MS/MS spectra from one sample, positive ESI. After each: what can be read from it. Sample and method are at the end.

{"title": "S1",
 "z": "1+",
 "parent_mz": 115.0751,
 "ions": [[53.0025, 1], [69.0699, 1], [70.0651, 1], [71.0491, 39, "C4H7O+ (loss of C2H4O)"], [72.0524, 1], [79.0542, 1], [115.0752, 100, "C6H11O2+ precursor"]]}
Interpretation: Likely formula C6H10O2 ([M+H]+, ion C6H11O2+). Observed at 6.4 min.
Ranked candidates for C6H10O2 [M+H]+: 8% 2,3-hexanedione, CCCC(=O)C(C)=O; 4% 1,2-bis(ethenoxy)ethane, C=COCCOC=C; 4% 2,4,5-trimethyl-1,3-dioxole, CC1=C(C)OC(C)O1; 3% ethenyl butanoate, C=COC(=O)CCC; 3% 2-ethenyl-2-methyl-1,3-dioxolane, C=CC1(C)OCCO1; 78% other

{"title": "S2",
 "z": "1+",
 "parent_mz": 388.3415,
 "ions": [[56.0496, 2], [57.0701, 6, "C4H9+"], [59.0494, 1], [71.0855, 5, "C5H11+"], [74.0599, 3, "C3H8NO+"], [85.1010, 3, "C6H13+"], [88.0755, 2], [89.0595, 2], [95.0853, 1], [97.1011, 1], [100.0755, 3, "C5H10NO+"], [102.0547, 1], [102.0913, 1], [118.0860, 56, "C5H12NO2+"], [119.0899, 1], [120.0654, 1], [125.0959, 1], [128.0702, 1], [133.0857, 1], [146.0809, 9, "C6H12NO3+"], [164.0915, 26, "C6H14NO4+"], [165.0958, 1], [269.2472, 4, "C17H33O2+"], [298.3099, 2], [344.3152, 3, "C20H42NO3+ (loss of C2H4O)"], [388.3413, 100, "C22H46NO4+ precursor"]]}
Interpretation: The ion is C22H46NO4+. Likely class: Carboxylic acids and derivatives. Observed at 6.4 min.
Ranked candidates for C22H45NO4 [M]+: 34% carboxymethyl-hexadecyl-bis(2-hydroxyethyl)azanium, CCCCCCCCCCCCCCCC[N+](CCO)(CCO)CC(=O)[O-]; 66% other

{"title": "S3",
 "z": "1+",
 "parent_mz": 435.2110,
 "ions": [[71.0490, 1], [115.0752, 23, "C6H11O2+"], [141.0883, 1], [146.9815, 24, "C2H5NaO4P+"], [203.0441, 7, "C6H13NaO4P+"], [221.0545, 10, "C6H15NaO5P+"], [321.1430, 100, "C12H27NaO6P+"], [322.1464, 9], [435.2111, 13, "C18H37NaO8P+ precursor"]]}
Interpretation: Likely formula C18H37O8P ([M+Na]+, ion C18H37NaO8P+). Likely class: Organic phosphoric acids and derivatives. Observed at 6.4 min.
Ranked candidates for C18H37O8P [M+Na]+: 11% bis(2-butoxyethyl) 2-(4-oxobutoxy)ethyl phosphate, CCCCOCCOP(=O)(OCCOCCCC)OCCOCCCC=O; 8% CCCCOCCOP(=O)(OCCOCCCC)OCCOC(=O)CCC (in silico); 3% CCCCOCCOP(=O)(OCCOCCCC)OCCOC(=O)C(C)C (in silico); 78% other

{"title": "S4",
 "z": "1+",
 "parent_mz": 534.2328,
 "ions": [[105.0333, 10, "C7H5O+"], [113.0595, 4, "C6H9O2+"], [149.0595, 100, "C9H9O2+"], [150.0629, 5], [193.0857, 20, "C11H13O3+"], [194.0890, 1], [227.1275, 1], [307.1170, 5, "C16H19O6+"], [351.1436, 3]]}
Interpretation: Likely formula C27H32O10 ([M+NH4]+, ion C27H36NO10+). Likely class: Benzene and substituted derivatives. Observed at 6.4 min.
Ranked candidates for C27H32O10 [M+NH4]+: 20% O=C(CCCC(=O)OCCOCCOC(=O)c1ccccc1)OCCOCCOC(=O)c1ccccc1 (in silico); 80% other

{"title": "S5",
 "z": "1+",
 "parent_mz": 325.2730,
 "ions": [[55.0545, 13, "C4H7+"], [57.0701, 18, "C4H9+"], [67.0543, 31, "C5H7+"], [69.0699, 24, "C5H9+"], [71.0491, 22, "C4H7O+"], [71.0855, 13, "C5H11+"], [81.0698, 66, "C6H9+"], [83.0854, 30, "C6H11+"], [85.0647, 15, "C5H9O+"], [93.0697, 17, "C7H9+"], [95.0854, 86, "C7H11+"], [97.0647, 13, "C6H9O+"], [97.1011, 19, "C7H13+"], [99.0803, 13, "C6H11O+"], [107.0854, 22, "C8H11+"], [109.1011, 58, "C8H13+"], [111.0803, 10, "C7H11O+"], [121.1010, 32, "C9H13+"], [123.1167, 27, "C9H15+"], [133.1012, 9, "C10H13+"], [135.1166, 24, "C10H15+"], [147.1164, 9], [149.1320, 14, "C11H17+"], [289.2517, 34], [307.2275, 9], [307.2624, 100, "C20H35O2+ (loss of H2O)"], [308.2649, 14], [325.2749, 19, "C20H37O3+ precursor"]]}
Interpretation: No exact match. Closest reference: FA 16:1 ([M+H-H2O]+ 237.2213), shifted by +88.0524 (+C4H8O2). That gives C20H37O3+. The formula is firmer than the structure. Observed at 6.4 min.

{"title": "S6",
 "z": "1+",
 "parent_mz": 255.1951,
 "ions": [[55.0544, 11, "C4H7+"], [57.0701, 21, "C4H9+"], [67.0543, 13, "C5H7+"], [69.0699, 36, "C5H9+"], [71.0490, 10, "C4H7O+"], [71.0856, 20, "C5H11+"], [81.0698, 21, "C6H9+"], [83.0489, 9, "C5H7O+"], [83.0854, 28, "C6H11+"], [93.0698, 17, "C7H9+"], [95.0853, 19, "C7H11+"], [97.0647, 100, "C6H9O+"], [97.1010, 15, "C7H13+"], [99.0438, 10, "C5H7O2+"], [107.0855, 15, "C8H11+"], [109.1010, 17, "C8H13+"], [111.0803, 9, "C7H11O+"], [113.0595, 62, "C6H9O2+"], [121.1009, 19, "C9H13+"], [125.0596, 60, "C7H9O2+"], [135.1166, 18, "C10H15+"], [149.1321, 9, "C11H17+"], [201.1637, 10], [209.1896, 23, "C14H25O+ (loss of CH2O2)"], [214.2162, 27], [219.1752, 9], [219.2103, 10], [237.1845, 43, "C15H25O2+ (loss of H2O)"]]}
Interpretation: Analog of FA 14:1; mass difference +27.9949, +CO. Formula C15H26O3, [M+H]+. The scaffold is a hypothesis. Observed at 6.4 min.

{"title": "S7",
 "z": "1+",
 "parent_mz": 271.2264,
 "ions": [[55.0544, 17, "C4H7+"], [57.0701, 22, "C4H9+"], [67.0543, 21, "C5H7+"], [69.0699, 61, "C5H9+"], [71.0492, 12, "C4H7O+"], [71.0855, 12, "C5H11+"], [81.0698, 68, "C6H9+"], [83.0854, 59, "C6H11+"], [90.0549, 20], [93.0698, 15, "C7H9+"], [95.0854, 100, "C7H11+"], [97.1011, 46, "C7H13+"], [107.0854, 13, "C8H11+"], [109.1011, 70, "C8H13+"], [111.1167, 27, "C8H15+"], [119.0854, 12, "C9H11+"], [121.1010, 25, "C9H13+"], [123.1166, 30, "C9H15+"], [133.1009, 20, "C10H13+"], [135.1167, 37, "C10H15+"], [137.1322, 17, "C10H17+"], [147.1166, 19, "C11H15+"], [151.1482, 14, "C11H19+"], [161.1323, 18], [207.2106, 17, "C15H27+ (loss of CH2O2 + H2O)"], [217.1947, 44, "C16H25+ (loss of 3 H2O)"], [235.2051, 32, "C16H27O+ (loss of 2 H2O)"], [271.2272, 54, "C16H31O3+ precursor"]]}
Interpretation: Likely formula C16H30O3 ([M+H]+, ion C16H31O3+). Likely class: Fatty Acyls. Observed at 6.4 min.

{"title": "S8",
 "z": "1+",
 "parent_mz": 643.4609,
 "ions": [[57.0701, 20, "C4H9+"], [71.0855, 23, "C5H11+"], [73.0647, 8, "C4H9O+"], [83.0854, 3], [85.1010, 25, "C6H13+"], [87.0439, 9, "C4H7O2+"], [89.0595, 100, "C4H9O2+"], [90.0628, 2], [91.0752, 1], [97.1011, 1], [99.1166, 3], [107.0702, 2], [117.0908, 8, "C6H13O2+"], [130.0861, 3], [131.0701, 3], [133.0857, 44, "C6H13O3+"], [134.0891, 2], [141.1634, 3], [161.1170, 1], [175.0965, 1], [177.1118, 13, "C8H17O4+"], [185.1897, 3], [221.1382, 2], [226.2159, 1], [229.2159, 4], [273.2420, 2]]}
Interpretation: The ion is C32H67O12+. Likely class: Organooxygen compounds. Observed at 6.5 min.

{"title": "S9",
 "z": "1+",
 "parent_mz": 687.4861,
 "ions": [[57.0701, 19, "C4H9+"], [69.0698, 1], [71.0855, 24, "C5H11+"], [73.0647, 9, "C4H9O+"], [83.0854, 3], [85.1010, 24, "C6H13+"], [87.0439, 11, "C4H7O2+"], [89.0595, 100, "C4H9O2+"], [90.0629, 2], [97.1011, 1], [99.1166, 3], [107.0701, 2], [117.0908, 9, "C6H13O2+"], [130.0861, 4], [131.0702, 3], [133.0857, 46, "C6H13O3+"], [134.0891, 1], [141.1636, 3], [161.1169, 2], [175.0963, 2], [177.1118, 14, "C8H17O4+"], [185.1897, 3], [221.1380, 2], [226.2164, 2], [229.2158, 4, "C14H29O2+"], [255.1373, 4, "C17H19O2+"], [273.2419, 2], [481.2938, 2]]}
Interpretation: The ion is C34H71O13+. Likely class: Organooxygen compounds. Observed at 6.5 min.

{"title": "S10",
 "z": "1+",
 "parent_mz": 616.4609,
 "ions": [[57.0701, 19, "C4H9+"], [71.0855, 23, "C5H11+"], [73.0647, 8, "C4H9O+"], [83.0854, 3, "C6H11+"], [85.1010, 23, "C6H13+"], [87.0439, 7, "C4H7O2+"], [89.0595, 100, "C4H9O2+"], [90.0630, 2], [97.1010, 1, "C7H13+"], [99.1167, 3, "C7H15+"], [117.0908, 7, "C6H13O2+"], [130.0859, 2], [131.0700, 2, "C6H11O3+"], [133.0857, 48, "C6H13O3+"], [134.0890, 1], [141.1635, 4], [161.1169, 2, "C8H17O3+"], [175.0960, 1, "C8H15O4+"], [177.1118, 18, "C8H17O4+"], [185.1896, 3, "C12H25O+"], [221.1379, 4, "C10H21O5+"], [229.2157, 7, "C14H29O2+"], [273.2421, 5, "C16H33O3+"], [283.1744, 1, "C12H27O7+"], [459.2795, 2], [599.4354, 7, "C30H63O11+ (loss of NH3)"], [600.4409, 1], [616.4608, 4, "C30H66NO11+ precursor"]]}
Interpretation: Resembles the [M+NH4]+ spectrum of Polidocanol (CCCCCCCCCCCCOCCOCCOCCOCCOCCOCCOCCOCCOCCO, m/z 600.4681); the precursor differs by +O. So [M+NH4]+ of C30H62O11. Probably an extra oxygen (hydroxylated or oxidized form); the site is not known. The formula is firmer than the structure. Observed at 6.5 min.

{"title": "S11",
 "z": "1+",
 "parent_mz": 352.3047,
 "ions": [[57.0701, 21, "C4H9+"], [71.0855, 24, "C5H11+"], [73.0647, 3], [81.0698, 1], [83.0854, 3], [85.1010, 24, "C6H13+"], [87.0439, 1], [89.0595, 100], [90.0630, 2], [95.0854, 1], [97.1012, 1], [99.1166, 3], [107.0701, 8, "C4H11O3+"], [130.0861, 3], [133.0857, 39], [134.0888, 2], [141.1636, 2], [151.0963, 6, "C6H15O4+"], [177.1118, 11], [185.1895, 1], [195.1225, 44, "C8H19O5+"], [196.1255, 2], [229.2160, 5], [335.2786, 49, "C18H39O5+ (loss of NH3)"], [336.2814, 7]]}
Interpretation: Likely formula C18H38O5 ([M+NH4]+, ion C18H42NO5+). Likely class: Organooxygen compounds. Observed at 6.5 min.
Ranked candidates for C18H38O5 [M+NH4]+: 37% 2-[2-[2-(2-decoxyethoxy)ethoxy]ethoxy]ethanol, CCCCCCCCCCOCCOCCOCCOCCO; 5% 2-[2-[2-[2-(8-methylnonoxy)ethoxy]ethoxy]ethoxy]ethanol, CC(C)CCCCCCCOCCOCCOCCOCCO; 58% other

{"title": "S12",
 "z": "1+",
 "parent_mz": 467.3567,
 "ions": [[57.0701, 21, "C4H9+"], [69.0699, 1], [71.0855, 25, "C5H11+"], [73.0647, 6, "C4H9O+"], [83.0854, 3], [85.1010, 26, "C6H13+"], [87.0439, 4], [89.0595, 100, "C4H9O2+"], [90.0629, 2], [97.1011, 1], [99.1167, 3], [107.0701, 2], [117.0908, 4], [130.0861, 4], [133.0857, 43, "C6H13O3+"], [134.0891, 2], [141.1635, 3], [177.1118, 11, "C8H17O4+"], [185.1897, 2], [221.1378, 1], [226.2160, 1], [229.2158, 4], [239.1483, 1], [273.2418, 2], [283.1745, 1], [327.2008, 3], [423.3302, 1]]}
Interpretation: The ion is C24H51O8+. Likely class: Organooxygen compounds. Observed at 6.5 min.

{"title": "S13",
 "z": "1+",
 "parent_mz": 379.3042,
 "ions": [[57.0701, 21, "C4H9+"], [69.0699, 1], [71.0855, 25, "C5H11+"], [73.0647, 4, "C4H9O+"], [83.0854, 4], [85.1010, 26, "C6H13+"], [87.0439, 2], [89.0595, 100, "C4H9O2+"], [90.0628, 3], [97.1010, 1], [99.1166, 3], [107.0701, 3], [117.0907, 2], [130.0862, 4], [133.0857, 44, "C6H13O3+"], [134.0889, 2], [141.1635, 3], [151.0962, 3], [177.1118, 8, "C8H17O4+"], [185.1898, 2], [195.1225, 3], [229.2162, 3], [239.1485, 13, "C10H23O6+"], [335.2791, 1], [379.3043, 4, "C20H43O6+ precursor"]]}
Interpretation: The ion is C20H43O6+. Likely class: Organooxygen compounds. Observed at 6.5 min.

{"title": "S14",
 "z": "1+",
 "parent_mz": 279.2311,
 "ions": [[67.0543, 66, "C5H7+"], [69.0699, 10, "C5H9+"], [81.0698, 96, "C6H9+"], [83.0854, 8, "C6H11+"], [93.0698, 9, "C7H9+"], [95.0854, 100, "C7H11+"], [107.0853, 9, "C8H11+"], [109.1011, 38, "C8H13+"], [121.1010, 10, "C9H13+"], [123.1166, 25, "C9H15+"], [131.0854, 6, "C10H11+"], [133.1010, 6, "C10H13+"], [135.1167, 8, "C10H15+"], [137.1323, 22, "C10H17+"], [147.1167, 5, "C11H15+"], [149.0231, 9], [149.0960, 5, "C10H13O+"], [149.1323, 7, "C11H17+"], [151.1478, 8, "C11H19+"], [159.1166, 6], [173.1322, 12], [177.1271, 5, "C12H17O+"], [187.1478, 5], [195.1377, 6, "C12H19O2+ (loss of C6H12)"], [209.1535, 8, "C13H21O2+ (loss of C5H10)"], [223.1689, 6, "C14H23O2+ (loss of C4H8)"], [261.2212, 5, "C18H29O+ (loss of H2O)"], [279.2314, 48, "C18H31O2+ precursor"]]}
Interpretation: The ion is C18H31O2+. Likely class: Fatty Acyls. Observed at 6.5 min.

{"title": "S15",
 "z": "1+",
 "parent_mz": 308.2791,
 "ions": [[57.0701, 23, "C4H9+"], [67.0543, 5, "C5H7+"], [69.0698, 6, "C5H9+"], [71.0855, 35, "C5H11+"], [81.0698, 13, "C6H9+"], [83.0854, 7, "C6H11+"], [85.1011, 25, "C6H13+"], [89.0596, 100], [93.0697, 7, "C7H9+"], [95.0488, 4, "C6H7O+"], [95.0854, 11, "C7H11+"], [99.0804, 6, "C6H11O+"], [107.0700, 7, "C4H11O3+"], [107.0853, 7, "C8H11+"], [109.1011, 8, "C8H13+"], [123.0803, 4, "C8H11O+"], [130.0861, 4], [133.0858, 28], [137.0960, 5, "C9H13O+"], [151.0963, 87, "C6H15O4+"], [167.1066, 7], [179.1065, 6], [193.1221, 9], [245.1903, 5], [263.2005, 5], [267.1958, 12], [291.1947, 17], [291.2534, 30, "C16H35O4+ (loss of NH3)"]]}
Interpretation: Likely formula C16H34O4 ([M+NH4]+, ion C16H38NO4+). Likely class: Organooxygen compounds. Observed at 6.6 min.
Ranked candidates for C16H34O4 [M+NH4]+: 55% 2-[2-(2-decoxyethoxy)ethoxy]ethanol, CCCCCCCCCCOCCOCCOCCO; 11% 2-[2-[2-(8-methylnonoxy)ethoxy]ethoxy]ethanol, CC(C)CCCCCCCOCCOCCOCCO; 34% other

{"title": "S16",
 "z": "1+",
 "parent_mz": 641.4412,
 "ions": [[69.0699, 26, "C5H9+"], [81.0698, 30, "C6H9+"], [83.0854, 25, "C6H11+"], [93.0697, 21, "C7H9+"], [95.0854, 53, "C7H11+"], [97.1011, 19, "C7H13+"], [105.0697, 19, "C8H9+"], [107.0854, 41, "C8H11+"], [109.1010, 35, "C8H13+"], [119.0853, 19, "C9H11+"], [121.1011, 23, "C9H13+"], [125.0961, 28, "C8H13O+"], [135.1166, 21, "C10H15+"], [137.1323, 53, "C10H17+"], [155.1428, 36, "C10H19O+"], [189.1117, 21, "C9H17O4+"], [215.1426, 21, "C15H19O+"], [227.1251, 33], [229.1584, 29, "C16H21O+"], [241.1583, 51, "C17H21O+"], [255.1742, 24, "C18H23O+"], [281.1895, 22, "C20H25O+"], [435.3255, 68, "C30H43O2+"], [453.3379, 29], [605.4197, 29, "C39H57O5+ (loss of 2 H2O)"], [623.4297, 100, "C39H59O6+ (loss of H2O)"], [624.4333, 26], [641.4350, 34, "C39H61O7+ precursor"]]}
Interpretation: Best ion formula, uncertain: C39H61O7+. This ion alone may not settle the call. Observed at 6.6 min.

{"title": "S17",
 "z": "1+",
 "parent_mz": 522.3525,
 "ions": [[57.0701, 2], [59.0493, 2], [60.0809, 4, "C3H10N+"], [67.0542, 2], [69.0698, 2], [71.0855, 2], [81.0698, 3], [83.0853, 2], [86.0963, 15, "C5H12N+"], [89.0595, 5], [93.0698, 2], [95.0854, 3], [97.1011, 2], [104.1068, 82, "C5H14NO+"], [105.1102, 2], [107.0854, 2], [109.1011, 2], [121.1010, 2], [124.9996, 5, "C2H6O4P+"], [125.0959, 3], [127.1119, 1], [133.0857, 2], [184.0731, 100, "C5H15NO4P+"], [185.0767, 2], [240.2323, 2], [339.2875, 2], [504.3451, 6, "C26H51NO6P+ (loss of H2O)"], [522.3574, 26, "C26H53NO7P+ precursor"]]}
Interpretation: lysophosphatidylcholine; LPC 18:1; C26H52NO7P; [M+H]+. The chain is known only by its carbons and double bonds. Observed at 6.6 min.

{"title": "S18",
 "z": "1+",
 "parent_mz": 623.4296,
 "ions": [[69.0698, 7, "C5H9+"], [81.0697, 10, "C6H9+"], [83.0854, 11, "C6H11+"], [93.0697, 8, "C7H9+"], [95.0854, 18, "C7H11+"], [97.1010, 6, "C7H13+"], [105.0697, 9, "C8H9+"], [107.0854, 14, "C8H11+"], [109.1010, 13, "C8H13+"], [119.0854, 9, "C9H11+"], [121.1010, 8, "C9H13+"], [125.0958, 8, "C8H13O+"], [133.1010, 9, "C10H13+"], [135.1166, 7, "C10H15+"], [137.1323, 17, "C10H17+"], [155.1428, 14, "C10H19O+"], [173.0959, 6, "C12H13O+"], [175.1482, 6, "C13H19+"], [189.1633, 7, "C14H21+"], [215.1429, 13, "C15H19O+"], [227.1442, 7], [229.1585, 8, "C16H21O+"], [241.1584, 7, "C17H21O+"], [281.1906, 8], [417.3146, 8, "C30H41O+"], [435.3253, 25, "C30H43O2+"], [605.4202, 19, "C39H57O5+ (loss of H2O)"], [623.4312, 100, "C39H59O6+ precursor"]]}
Interpretation: The ion is C39H59O6+. Observed at 6.6 min.

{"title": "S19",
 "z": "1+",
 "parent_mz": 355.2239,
 "ions": [[55.0545, 28, "C4H7+"], [57.0701, 66, "C4H9+"], [58.0734, 1], [59.0493, 6, "C3H7O+"], [67.0543, 3], [69.0699, 1], [81.0699, 3], [83.0854, 28, "C6H11+"], [84.0889, 1], [95.0854, 3], [97.1013, 1], [98.9840, 30, "H4O4P+"], [101.0960, 45, "C6H13O+"], [107.0854, 1], [109.1011, 5, "C8H13+"], [121.1011, 2], [124.9996, 8, "C2H6O4P+"], [127.1115, 2], [142.1224, 5], [143.0102, 17, "C2H8O5P+"], [155.0464, 1], [199.0728, 100, "C6H16O5P+"], [200.0764, 4], [255.1351, 26, "C10H24O5P+"], [256.1393, 2], [263.2360, 1], [299.1612, 13, "C12H28O6P+ (loss of C4H8)"], [355.2213, 10, "C16H36O6P+ precursor"]]}
Interpretation: Likely formula C16H35O6P ([M+H]+, ion C16H36O6P+). Likely class: Organic phosphoric acids and derivatives. Observed at 6.6 min.
Ranked candidates for C16H35O6P [M+H]+: 22% CCCCOCCOP(=O)(OCCCC)OCCOCCCC (in silico); 78% other

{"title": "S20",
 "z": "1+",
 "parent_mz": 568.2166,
 "ions": [[105.0333, 12, "C7H5O+"], [149.0594, 100, "C9H9O2+"], [150.0628, 4], [193.0857, 25, "C11H13O3+"], [194.0890, 1], [341.1014, 2]]}
Interpretation: Likely formula C30H30O10 ([M+NH4]+, ion C30H34NO10+). Observed at 6.6 min.
Ranked candidates for C30H30O10 [M+NH4]+: 19% O=C(OCCOCCOC(=O)c1ccccc1C(=O)OCCOCCOC(=O)c1ccccc1)c1ccccc1 (in silico); 81% other

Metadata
Source given for the study: built environment
Instrument: Q Exactive
Extract: 50% ethanol
Setting: teaching building
Surface location: elevatorFloor
Method: C18 positive ESI Q Exactive Plus
Material: cloth surface swab
Data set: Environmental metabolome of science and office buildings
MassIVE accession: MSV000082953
